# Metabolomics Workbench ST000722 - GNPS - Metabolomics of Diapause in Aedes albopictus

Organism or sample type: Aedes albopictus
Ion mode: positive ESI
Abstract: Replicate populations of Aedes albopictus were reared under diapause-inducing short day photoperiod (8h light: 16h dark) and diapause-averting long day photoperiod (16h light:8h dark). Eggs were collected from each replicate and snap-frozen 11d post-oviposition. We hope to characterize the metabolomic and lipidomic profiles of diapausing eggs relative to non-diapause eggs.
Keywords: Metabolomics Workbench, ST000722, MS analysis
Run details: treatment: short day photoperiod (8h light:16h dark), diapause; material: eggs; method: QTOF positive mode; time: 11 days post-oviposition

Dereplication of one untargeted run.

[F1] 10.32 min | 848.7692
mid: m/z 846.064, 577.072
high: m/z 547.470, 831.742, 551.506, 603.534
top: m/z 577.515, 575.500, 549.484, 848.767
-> Fragment formulas: 577.515 C37H69O4+, 575.500 C37H67O4+. triacylglycerol; TG 50:2; C53H98O6; [M+NH4]+. Sum composition; the individual chains are not resolved.

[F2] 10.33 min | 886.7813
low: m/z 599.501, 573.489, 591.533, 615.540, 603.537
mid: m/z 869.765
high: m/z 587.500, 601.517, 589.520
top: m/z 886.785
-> Assigned ions: 601.517 C39H69O4+, 589.520 C38H69O4+, 587.500 C38H67O4+. Lipid: TG 53:4 (C56H100O6, [M+NH4]+).

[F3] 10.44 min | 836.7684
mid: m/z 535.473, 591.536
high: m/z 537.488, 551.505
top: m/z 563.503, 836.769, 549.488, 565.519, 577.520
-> Fragments: 577.520 C37H69O4+, 565.519 C36H69O4+, 563.503 C36H67O4+, 551.505 C35H67O4+, 549.488 C35H65O4+, 537.488 C34H65O4+. triacylglycerol; TG 49:1; C52H98O6; [M+NH4]+. Sum composition; the individual chains are not resolved.

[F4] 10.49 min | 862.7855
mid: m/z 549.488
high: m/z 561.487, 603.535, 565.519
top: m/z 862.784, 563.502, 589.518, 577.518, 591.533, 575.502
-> triacylglycerol; TG 51:2; C54H100O6; [M+NH4]+.

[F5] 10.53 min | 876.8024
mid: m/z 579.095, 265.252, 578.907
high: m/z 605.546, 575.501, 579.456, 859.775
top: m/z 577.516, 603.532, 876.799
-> Assigned ions: 859.775 C55H103O6+, 605.546 C39H73O4+, 603.532 C39H71O4+, 577.516 C37H69O4+, 575.501 C37H67O4+, 265.252 C18H33O+. Lipid: TG 52:2 (C55H102O6, [M+NH4]+).

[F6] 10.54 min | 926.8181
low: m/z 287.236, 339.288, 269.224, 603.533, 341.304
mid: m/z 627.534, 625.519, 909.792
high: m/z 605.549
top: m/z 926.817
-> Peaks explained: 627.534 C41H71O4+, 605.549 C39H73O4+. Level 3: TG 56:5 | C59H104O6 | [M+NH4]+.

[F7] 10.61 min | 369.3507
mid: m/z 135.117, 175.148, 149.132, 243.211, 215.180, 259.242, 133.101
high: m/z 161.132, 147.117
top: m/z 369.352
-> Assigned ions: 161.132 C12H17+, 147.117 C11H15+. Composition C27H45+; not identified further.

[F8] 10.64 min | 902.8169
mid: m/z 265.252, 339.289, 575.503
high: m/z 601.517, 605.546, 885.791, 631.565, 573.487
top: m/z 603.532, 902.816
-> Fragment formulas: 603.532 C39H71O4+, 601.517 C39H69O4+. triacylglycerol; TG 54:3; C57H104O6; [M+NH4]+.

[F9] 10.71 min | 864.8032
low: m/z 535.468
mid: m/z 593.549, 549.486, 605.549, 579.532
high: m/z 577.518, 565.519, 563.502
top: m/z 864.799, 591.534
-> Peaks explained: 593.549 C38H73O4+, 591.534 C38H71O4+, 577.518 C37H69O4+, 565.519 C36H69O4+, 563.502 C36H67O4+, 549.486 C35H65O4+. Level 3: TG 51:1 | C54H102O6 | [M+NH4]+.

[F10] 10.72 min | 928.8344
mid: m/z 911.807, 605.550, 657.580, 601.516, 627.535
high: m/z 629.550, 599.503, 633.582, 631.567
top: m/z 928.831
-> Peaks explained: 911.807 C59H107O6+, 633.582 C41H77O4+, 631.567 C41H75O4+, 629.550 C41H73O4+, 605.550 C39H73O4+, 599.503 C39H67O4+. Lipid: TG 56:4 (C59H106O6, [M+NH4]+).

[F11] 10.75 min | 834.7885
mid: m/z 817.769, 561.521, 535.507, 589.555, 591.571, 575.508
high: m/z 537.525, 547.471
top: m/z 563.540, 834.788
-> Fragments: 563.540 C37H71O3+, 561.521 C37H69O3+, 537.525 C35H69O3+. Ion formula probably C53H104NO5+.

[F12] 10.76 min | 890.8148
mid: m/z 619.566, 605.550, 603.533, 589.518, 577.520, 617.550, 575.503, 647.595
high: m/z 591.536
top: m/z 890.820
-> Fragments: 619.566 C40H75O4+, 605.550 C39H73O4+, 603.533 C39H71O4+, 591.536 C38H71O4+, 589.518 C38H69O4+, 577.520 C37H69O4+. [M+NH4]+ of TG 53:2, C56H104O6 (rule-based lipid annotation). Sum composition; the individual chains are not resolved.

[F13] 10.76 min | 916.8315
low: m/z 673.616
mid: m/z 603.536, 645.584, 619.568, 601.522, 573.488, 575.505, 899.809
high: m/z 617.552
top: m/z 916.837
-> Assigned ions: 645.584 C42H77O4+, 617.552 C40H73O4+, 603.536 C39H71O4+. Lipid: TG 55:3 (C58H106O6, [M+NH4]+).

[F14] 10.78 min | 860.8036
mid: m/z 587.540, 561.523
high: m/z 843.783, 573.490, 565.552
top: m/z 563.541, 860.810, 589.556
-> Fragments: 843.783 C55H103O5+, 589.556 C39H73O3+, 587.540 C39H71O3+, 565.552 C37H73O3+, 563.541 C37H71O3+, 561.523 C37H69O3+. C55H106NO5+; most likely C55H102O5 as [M+NH4]+. No structure assigned. Likely class: Glycerolipids.

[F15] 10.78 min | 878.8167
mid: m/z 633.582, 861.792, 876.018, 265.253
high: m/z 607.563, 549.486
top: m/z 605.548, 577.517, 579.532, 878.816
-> Main product ions: 607.563 C39H75O4+, 605.548 C39H73O4+, 579.532 C37H71O4+, 577.517 C37H69O4+. triacylglycerol; TG 52:1; C55H104O6; [M+NH4]+.

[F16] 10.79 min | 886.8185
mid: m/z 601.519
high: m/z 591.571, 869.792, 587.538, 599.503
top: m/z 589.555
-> Peaks explained: 869.792 C57H105O5+, 601.519 C39H69O4+, 591.571 C39H75O3+, 589.555 C39H73O3+, 587.538 C39H71O3+. Ion formula probably C57H108NO5+.

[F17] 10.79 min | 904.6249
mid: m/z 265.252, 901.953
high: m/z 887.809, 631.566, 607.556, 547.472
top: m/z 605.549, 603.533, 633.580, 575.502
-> No annotation.

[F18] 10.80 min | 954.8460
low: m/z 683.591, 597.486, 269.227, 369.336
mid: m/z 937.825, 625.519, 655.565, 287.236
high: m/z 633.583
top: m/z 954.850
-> Assigned ions: 937.825 C61H109O6+, 655.565 C43H75O4+, 633.583 C41H77O4+, 625.519 C41H69O4+, 597.486 C39H65O4+, 287.236 C20H31O+. Level 3: TG 58:5 | C61H108O6 | [M+NH4]+. Sum composition; the individual chains are not resolved.

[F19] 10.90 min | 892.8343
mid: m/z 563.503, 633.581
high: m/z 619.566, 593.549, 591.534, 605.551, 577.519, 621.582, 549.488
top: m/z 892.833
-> Assigned ions: 621.582 C40H77O4+, 619.566 C40H75O4+, 605.551 C39H73O4+, 593.549 C38H73O4+, 591.534 C38H71O4+, 577.519 C37H69O4+. triacylglycerol; TG 53:1; C56H106O6; [M+NH4]+.

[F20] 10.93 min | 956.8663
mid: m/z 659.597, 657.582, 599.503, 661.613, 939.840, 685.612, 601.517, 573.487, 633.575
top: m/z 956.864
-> Assigned ions: 939.840 C61H111O6+, 685.612 C45H81O4+, 661.613 C43H81O4+, 659.597 C43H79O4+, 657.582 C43H77O4+, 599.503 C39H67O4+. triacylglycerol; TG 58:4; C61H110O6; [M+NH4]+.

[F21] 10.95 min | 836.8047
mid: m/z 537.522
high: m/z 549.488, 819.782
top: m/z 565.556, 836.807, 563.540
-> Main product ions: 819.782 C53H103O5+, 565.556 C37H73O3+, 563.540 C37H71O3+. Ion formula probably C53H106NO5+.

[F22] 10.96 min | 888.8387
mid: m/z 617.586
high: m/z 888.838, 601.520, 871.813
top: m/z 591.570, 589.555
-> Main product ions: 871.813 C57H107O5+, 617.586 C41H77O3+, 591.570 C39H75O3+, 589.555 C39H73O3+. Ion formula probably C57H110NO5+.

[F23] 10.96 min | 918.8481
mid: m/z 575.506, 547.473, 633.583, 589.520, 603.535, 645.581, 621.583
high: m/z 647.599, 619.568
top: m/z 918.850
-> Fragment formulas: 647.599 C42H79O4+, 619.568 C40H75O4+. [M+NH4]+ of TG 55:2, C58H108O6 (rule-based lipid annotation).

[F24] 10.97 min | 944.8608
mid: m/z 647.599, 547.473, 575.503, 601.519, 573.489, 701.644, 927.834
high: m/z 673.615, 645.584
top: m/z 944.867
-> Peaks explained: 673.615 C44H81O4+, 647.599 C42H79O4+, 645.584 C42H77O4+, 601.519 C39H69O4+, 575.503 C37H67O4+, 547.473 C35H63O4+. [M+NH4]+ of TG 57:3, C60H110O6 (rule-based lipid annotation).

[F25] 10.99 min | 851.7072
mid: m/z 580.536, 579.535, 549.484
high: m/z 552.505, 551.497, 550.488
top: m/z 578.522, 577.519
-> No annotation.

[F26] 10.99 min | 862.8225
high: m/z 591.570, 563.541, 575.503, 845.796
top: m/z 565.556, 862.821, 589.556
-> Fragment formulas: 589.556 C39H73O3+, 565.556 C37H73O3+. Ion formula probably C55H108NO5+.

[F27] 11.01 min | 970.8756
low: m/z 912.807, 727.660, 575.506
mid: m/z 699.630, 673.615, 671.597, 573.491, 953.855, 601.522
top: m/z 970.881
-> Assigned ions: 953.855 C62H113O6+, 699.630 C46H83O4+, 673.615 C44H81O4+, 671.597 C44H79O4+. triacylglycerol; TG 59:4; C62H112O6; [M+NH4]+.

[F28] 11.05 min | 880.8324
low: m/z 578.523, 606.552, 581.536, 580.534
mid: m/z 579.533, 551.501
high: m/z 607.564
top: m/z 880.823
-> Fragment formulas: 607.564 C39H75O4+, 579.533 C37H71O4+, 551.501 C35H67O4+. [M+NH4]+ of TG 52:0, C55H106O6 (rule-based lipid annotation).

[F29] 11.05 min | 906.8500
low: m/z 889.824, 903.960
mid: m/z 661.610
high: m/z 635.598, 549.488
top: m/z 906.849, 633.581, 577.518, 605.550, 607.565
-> Main product ions: 635.598 C41H79O4+, 633.581 C41H77O4+, 607.565 C39H75O4+, 605.550 C39H73O4+, 577.518 C37H69O4+, 549.488 C35H65O4+. [M+NH4]+ of TG 54:1, C57H108O6 (rule-based lipid annotation).

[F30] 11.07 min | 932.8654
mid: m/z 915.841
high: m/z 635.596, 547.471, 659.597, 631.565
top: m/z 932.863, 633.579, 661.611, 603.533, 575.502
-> Fragments: 661.611 C43H81O4+, 633.579 C41H77O4+, 603.533 C39H71O4+. triacylglycerol; TG 56:2; C59H110O6; [M+NH4]+.
